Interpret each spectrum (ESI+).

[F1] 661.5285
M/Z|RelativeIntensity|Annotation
208.2045|36.2|
336.3236|19.4|
502.4948|100.0|C34H64NO+
520.5052|95.8|C34H66NO2+
600.4713|4.2|C34H67NO5P+ (loss of C2H7NO)
ID: Level 3: C36H73N2O6P | [M+H]+ | PE-Cer 14:1;O2/20:0 or isomer. (ceramide phosphoethanolamine). It comes off at 10.7 min. Energy setting: 27.

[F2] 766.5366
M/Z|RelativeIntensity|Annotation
146.9808|13.5|C2H5NaO4P+
561.4841|6.4|
577.5150|100.0|
583.4657|22.8|
707.4576|7.5|C38H69NaO8P+ (loss of C3H9N)
766.5291|4.6|C41H78NNaO8P+ precursor
ID: C41H78NNaO8P+; most likely C41H78NO8P as [M+Na]+. No structure assigned. Likely class: Glycerophospholipids. Confidence 0.97. It comes off at 10.7 min. Energy setting: 27.

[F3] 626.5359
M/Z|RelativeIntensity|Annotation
81.0695|8.4|C6H9+
95.0851|11.2|C7H11+
109.1006|8.5|C8H13+
123.1160|5.2|C9H15+
135.1160|6.3|C10H15+
227.1262|6.5|C12H19O4+
243.2090|6.8|C18H27+
261.2194|16.1|C18H29O+
279.2298|17.6|C18H31O2+
313.2714|100.0|C19H37O3+
335.2555|6.9|C21H35O3+
339.2869|13.9|C21H39O3+
353.2660|28.2|C21H37O4+
591.4942|30.0|C37H67O5+ (loss of H2O + NH3)
ID: Ion formula probably C37H72NO6+. It comes off at 10.7 min. Energy setting: 27.

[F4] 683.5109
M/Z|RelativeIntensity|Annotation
120.9654|10.9|
164.0072|24.2|C2H8NNaO4P+
184.0721|8.0|
542.4869|100.0|C34H65NNaO2+
560.4976|10.7|C34H67NNaO3+
640.4631|38.0|C34H68NNaO6P+ (loss of C2H5N)
683.5051|20.7|C36H73N2NaO6P+ precursor
ID: The ion is C36H73N2NaO6P+. Likely class: Organic phosphoric acids and derivatives. Confidence 0.97. It comes off at 10.7 min. Energy setting: 27.

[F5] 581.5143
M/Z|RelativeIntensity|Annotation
81.0694|40.4|C6H9+
83.0851|58.1|C6H11+
95.0850|46.5|C7H11+
97.1006|75.3|C7H13+
109.1005|36.0|C8H13+
111.1162|45.2|C8H15+
123.1161|28.1|C9H15+
147.1158|30.0|C11H15+
161.1313|29.6|C12H17+
245.2245|100.0|C18H29+
263.2349|94.0|C18H31O+
281.2455|56.0|C18H33O2+
299.2558|60.8|C18H35O3+
563.4985|38.3|C36H67O4+ (loss of H2O)
ID: The ion is C36H69O5+. Another ion of the same compound would help confirm this. Confidence 0.96. It comes off at 10.8 min. Energy setting: 27.

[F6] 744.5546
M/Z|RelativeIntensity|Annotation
184.0722|100.0|C5H15NO4P+
ID: C41H79NO8P+; most likely C41H78NO8P as [M+H]+. No structure assigned. Likely class: Glycerophospholipids. Confidence 1.00. It comes off at 10.8 min. Energy setting: 27.

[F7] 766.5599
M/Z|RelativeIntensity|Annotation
86.0959|7.0|
146.9808|28.8|
184.0721|4.3|C5H15NO4P+
265.2506|4.2|C18H33O+
339.2870|5.3|C21H39O3+
561.4838|12.2|
577.5150|100.0|C37H69O4+
583.4656|46.6|C31H68O7P+
625.5148|4.4|C34H74O7P+
707.4575|15.2|
ID: C40H81NO10P+; most likely C40H77O10P as [M+NH4]+. No structure assigned. Likely class: Glycerophospholipids. Confidence 0.97. It comes off at 10.8 min. Energy setting: 27.

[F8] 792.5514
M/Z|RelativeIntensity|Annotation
86.0954|14.5|C5H12N+
95.0851|4.1|C7H11+
146.9808|60.4|C2H5NaO4P+
184.0720|8.7|
587.4993|23.7|
603.5305|93.3|
609.4811|100.0|
733.4730|30.3|C40H71NaO8P+ (loss of C3H9N)
792.5462|18.7|C43H80NNaO8P+ precursor
ID: C43H80NNaO8P+; most likely C43H80NO8P as [M+Na]+. No structure assigned. Likely class: Glycerophospholipids. Confidence 0.92. It comes off at 10.8 min. Energy setting: 27.

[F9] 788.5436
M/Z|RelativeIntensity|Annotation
95.0850|5.8|C7H11+
109.1006|4.1|C8H13+
184.0720|13.7|
603.5304|100.0|C39H71O4+
ID: phosphatidylserine; PS 36:2; C42H78NO10P; [M+H]+. It comes off at 10.9 min. Energy setting: 27.

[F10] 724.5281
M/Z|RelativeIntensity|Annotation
81.0695|8.1|C6H9+
95.0850|10.0|C7H11+
109.1006|6.7|C8H13+
121.1005|5.6|C9H13+
135.1160|4.4|C10H15+
234.2199|7.6|C16H28N+
292.2977|6.6|C20H38N+
335.2556|100.0|C21H35O3+
337.2712|28.7|C21H37O3+
388.2582|7.8|C20H39NO4P+
390.2740|28.1|C20H41NO4P+
541.4747|20.2|C40H61+
583.5054|4.1|C39H67O3+
665.4665|13.0|
ID: C41H75NO7P+; most likely C41H74NO7P as [M+H]+. No structure assigned. Likely class: Glycerophospholipids. Confidence 0.96. It comes off at 10.9 min. Energy setting: 27.

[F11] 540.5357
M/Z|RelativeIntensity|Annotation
256.2616|21.8|C16H34NO+
283.2611|5.5|C18H35O2+
284.2927|7.1|C18H38NO+
311.2921|17.0|C20H39O2+
540.5312|100.0|C34H70NO3+ precursor
ID: The ion is C34H70NO3+. Confidence 0.99. It comes off at 10.9 min. Energy setting: 27.

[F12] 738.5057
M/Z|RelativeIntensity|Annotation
120.9654|37.1|
164.0072|86.4|C2H8NNaO4P+
439.2190|5.5|C21H37NaO6P+
575.4996|46.9|
597.4813|100.0|C37H66NaO4+
695.4576|27.5|C37H69NaO8P+ (loss of C2H5N)
738.4995|18.8|C39H74NNaO8P+ precursor
ID: C39H74NNaO8P+; most likely C39H74NO8P as [M+Na]+. No structure assigned. Confidence 0.94. It comes off at 10.9 min. Energy setting: 27.

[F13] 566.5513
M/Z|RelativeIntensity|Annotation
255.2299|21.1|C16H31O2+
284.2927|2.6|C18H38NO+
309.2765|1.7|C20H37O2+
338.3392|26.1|C22H44NO+
566.5466|100.0|C36H72NO3+ precursor
ID: Ion formula probably C36H72NO3+. Confidence 0.78. It comes off at 10.9 min. Energy setting: 27.

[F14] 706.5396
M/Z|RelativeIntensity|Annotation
184.0721|100.0|C5H15NO4P+
185.0755|15.4|
186.0763|12.4|
ID: [M+H]+ of PC 30:0, C38H76NO8P (rule-based lipid annotation). It comes off at 10.9 min. Energy setting: 27.

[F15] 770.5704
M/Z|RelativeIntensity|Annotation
184.0721|100.0|C5H15NO4P+
ID: The ion is C43H81NO8P+. Confidence 0.99. It comes off at 10.9 min. Energy setting: 27.

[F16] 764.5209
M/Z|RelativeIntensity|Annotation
120.9654|36.2|
164.0072|82.8|C2H8NNaO4P+
439.2188|5.0|C21H37NaO6P+
601.5148|40.9|
623.4966|100.0|C39H68NaO4+
721.4728|25.5|C39H71NaO8P+ (loss of C2H5N)
ID: C41H76NNaO8P+; most likely C41H76NO8P as [M+Na]+. No structure assigned. Likely class: Glycerophospholipids. Confidence 0.98. It comes off at 11.0 min. Energy setting: 27.

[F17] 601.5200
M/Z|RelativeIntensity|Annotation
81.0694|24.0|C6H9+
83.0851|13.9|C6H11+
93.0692|6.7|C7H9+
95.0850|28.4|C7H11+
97.1006|10.1|C7H13+
107.0848|7.1|C8H11+
109.1006|20.8|C8H13+
121.1003|16.3|C9H13+
123.1161|10.0|C9H15+
135.1161|11.2|C10H15+
149.1316|9.0|C11H17+
263.2349|9.2|C18H31O+
265.2509|10.0|C18H33O+
601.5154|100.0|C39H69O4+ precursor
ID: The ion is C39H69O4+. Likely class: Glycerolipids. Confidence 1.00. It comes off at 11.0 min. Energy setting: 27.

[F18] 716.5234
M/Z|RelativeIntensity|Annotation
95.0850|5.3|C7H11+
575.4995|100.0|C37H67O4+
ID: Level 3: PE 34:2 | C39H74NO8P | [M+H]+. Sum composition; the individual chains are not resolved. It comes off at 11.0 min. Energy setting: 27.

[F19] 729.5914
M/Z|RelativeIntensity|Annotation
184.0720|100.0|C5H15NO4P+
588.5023|5.4|
ID: Lipid SM 36:2;O2 (C41H81N2O6P, [M+H]+); chains and positions are not fixed. Confidence 0.98. It comes off at 11.0 min. Energy setting: 27.

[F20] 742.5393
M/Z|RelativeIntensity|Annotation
95.0850|5.0|C7H11+
265.2507|4.9|C18H33O+
601.5148|100.0|C39H69O4+
ID: Fragments are those of a phosphatidylethanolamine. Mass fits PE 36:3, C41H76NO8P, as [M+H]+. Only the total of carbons and double bonds is known. It comes off at 11.0 min. Energy setting: 27.

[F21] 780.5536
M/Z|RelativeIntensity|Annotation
86.0960|15.3|C5H12N+
146.9808|63.5|C2H5NaO4P+
184.0720|8.8|
575.4995|26.7|
597.4812|100.0|
721.4730|34.2|C39H71NaO8P+ (loss of C3H9N)
780.5465|22.1|C42H80NNaO8P+ precursor
ID: C42H80NNaO8P+; most likely C42H80NO8P as [M+Na]+. No structure assigned. Likely class: Glycerophospholipids. Confidence 0.98. It comes off at 11.1 min. Energy setting: 27.

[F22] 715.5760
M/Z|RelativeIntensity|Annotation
184.0720|100.0|C5H15NO4P+
ID: Level 3: SM 35:2;O2 | C40H79N2O6P | [M+H]+. Only the total of carbons and double bonds is known. It comes off at 11.1 min. Energy setting: 27.

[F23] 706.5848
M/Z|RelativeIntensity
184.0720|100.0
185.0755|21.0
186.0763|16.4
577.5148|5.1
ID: Not annotated. It comes off at 11.1 min. Energy setting: 27.

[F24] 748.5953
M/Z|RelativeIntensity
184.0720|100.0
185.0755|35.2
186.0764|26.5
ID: Unknown. It comes off at 11.1 min. Energy setting: 27.

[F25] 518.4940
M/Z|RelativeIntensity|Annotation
206.1888|100.0|C14H24N+
234.2199|24.8|C16H28N+
500.4789|5.3|C34H62NO+ (loss of H2O)
ID: The ion is C34H64NO2+. Likely class: Fatty Acyls. Confidence 1.00. It comes off at 11.2 min. Energy setting: 27.

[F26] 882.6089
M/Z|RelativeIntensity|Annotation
265.2507|4.5|C18H33O+
605.5460|100.0|C39H73O4+
ID: Lipid: PI 36:1 (C45H85O13P, [M+NH4]+). It comes off at 11.2 min. Energy setting: 27.

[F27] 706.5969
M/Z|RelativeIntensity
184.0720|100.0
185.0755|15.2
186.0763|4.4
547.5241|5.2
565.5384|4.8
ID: No confident match or formula. It comes off at 11.2 min. Energy setting: 27.

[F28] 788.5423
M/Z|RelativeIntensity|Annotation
86.0960|4.3|C5H12N+
184.0721|100.0|C5H15NO4P+
185.0756|41.6|
186.0764|40.9|
187.0798|9.4|
603.5306|25.3|C39H71O4+
ID: Lipid PS 36:2 (C42H78NO10P, [M+H]+); chains and positions are not fixed. Confidence 0.90. It comes off at 11.2 min. Energy setting: 27.

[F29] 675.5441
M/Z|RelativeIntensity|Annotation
137.0587|13.4|C8H9O2+
184.0719|12.6|C5H15NO4P+
194.1888|10.3|C13H24N+
208.2044|13.7|C14H26N+
222.2200|11.5|C15H28N+
336.3241|7.1|C22H42NO+
350.3392|6.9|C23H44NO+
364.3545|5.6|C24H46NO+
516.5101|100.0|C35H66NO+
534.5207|94.9|C35H68NO2+
614.4854|5.1|C35H69NO5P+ (loss of C2H7NO)
ID: The ion is C37H76N2O6P+. Likely class: Organic phosphoric acids and derivatives. Confidence 1.00. It comes off at 11.3 min. Energy setting: 27.

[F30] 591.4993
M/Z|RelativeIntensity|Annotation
95.0851|15.8|C7H11+
97.1006|23.2|C7H13+
99.0799|59.3|C6H11O+
125.0952|31.0|C8H13O+
135.1159|19.8|C10H15+
151.1108|34.1|C10H15O+
161.1314|23.8|C12H17+
163.1102|16.5|C11H15O+
179.1414|18.3|C12H19O+
203.1262|26.4|C10H19O4+
241.1935|18.4|C18H25+
259.2035|28.1|C18H27O+
265.2508|15.6|C18H33O+
277.2141|100.0|C18H29O2+
ID: Ion formula probably C37H67O5+. Confidence 0.54. It comes off at 11.3 min. Energy setting: 27.

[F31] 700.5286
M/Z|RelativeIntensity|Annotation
81.0695|4.7|
95.0850|6.0|C7H11+
109.1006|4.1|C8H13+
266.2822|7.3|C18H36N+
279.2662|6.8|
311.2556|5.9|
337.2712|100.0|C21H37O3+
364.2585|26.9|C18H39NO4P+
ID: PE O-34:3, C39H74NO7P, [M+H]+ (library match). Belongs to ether phosphatidylethanolamine. It comes off at 11.3 min. Energy setting: 27.

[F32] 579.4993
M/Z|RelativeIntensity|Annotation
81.0695|37.3|C6H9+
95.0850|55.8|C7H11+
97.1007|44.8|C7H13+
99.0799|41.2|C6H11O+
123.1160|28.2|C9H15+
125.0953|65.5|C8H13O+
133.1005|29.2|C10H13+
151.1107|40.8|C10H15O+
161.1313|49.2|C12H17+
179.1417|39.5|C12H19O+
189.1110|60.3|C9H17O4+
277.2142|100.0|C18H29O2+
279.2299|62.0|C18H31O2+
295.2246|28.0|C18H31O3+
ID: Ion formula probably C36H67O5+. Another ion of the same compound would help confirm this. Confidence 0.52. It comes off at 11.3 min. Energy setting: 27.

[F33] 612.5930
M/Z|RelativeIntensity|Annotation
95.0851|0.9|C7H11+
97.1006|0.9|C7H13+
109.1003|0.7|C8H13+
245.2247|1.7|C18H29+
263.2350|2.5|C18H31O+
281.2467|1.1|C18H33O2+
283.2609|8.1|C18H35O2+
299.2556|2.6|C18H35O3+
311.2920|9.7|C20H39O2+
328.3185|11.5|C20H42NO2+
356.3495|11.0|C22H46NO2+
550.5511|2.5|C36H72NO2+ (loss of C2H6O2)
577.5162|1.4|
612.5881|100.0|C38H78NO4+ precursor
ID: The ion is C38H78NO4+. Confidence 0.94. It comes off at 11.4 min. Energy setting: 27.

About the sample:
Sample origin: Helicoverpa armigera
Mass spectrometer: Thermo Fusion Tribrid Orbitrap
Medium: artificial diet
Treatment: artificial diet (control)
Time: late response (48 h)
Method: positive mode
Material: whole larvae
This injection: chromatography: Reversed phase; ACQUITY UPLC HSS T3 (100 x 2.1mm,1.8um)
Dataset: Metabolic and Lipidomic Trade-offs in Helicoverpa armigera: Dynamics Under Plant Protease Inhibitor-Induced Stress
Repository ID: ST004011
